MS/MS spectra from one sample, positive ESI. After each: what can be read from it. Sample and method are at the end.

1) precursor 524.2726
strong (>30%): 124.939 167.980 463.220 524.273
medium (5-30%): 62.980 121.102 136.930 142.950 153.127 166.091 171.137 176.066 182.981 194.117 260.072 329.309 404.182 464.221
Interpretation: Unknown. Elutes at 17.1 min.

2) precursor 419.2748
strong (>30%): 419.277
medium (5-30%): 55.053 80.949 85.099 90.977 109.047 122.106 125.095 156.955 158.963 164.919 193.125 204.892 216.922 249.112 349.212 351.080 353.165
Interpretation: Unknown. Elutes at 17.2 min.

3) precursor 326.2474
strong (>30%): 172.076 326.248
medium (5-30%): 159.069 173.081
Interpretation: C22H32NO+; most likely C22H31NO as [M+H]+. No structure assigned. (p = 0.95). Elutes at 17.1 min.
Ranked candidates for C22H31NO [M+H]+: 2-[(E)-tridec-4-enyl]-1H-quinolin-4-one, CCCCCCCCC=CCCCc1cc(=O)c2ccccc2[nH]1: 30% | something else: 70%
Peaks: 326.248 precursor | 172.076 C11H10NO+ | 159.069 C10H9NO+•

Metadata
Source: Pseudomonas aeruginosa
Instrument: timsTOF Pro
Strain: isolate ZG302383
Material: bacterial cell pellet
Medium: LB medium
Time: grown to OD600 about 2
Method: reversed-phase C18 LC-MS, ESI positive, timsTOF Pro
Extract: methanol
Dataset: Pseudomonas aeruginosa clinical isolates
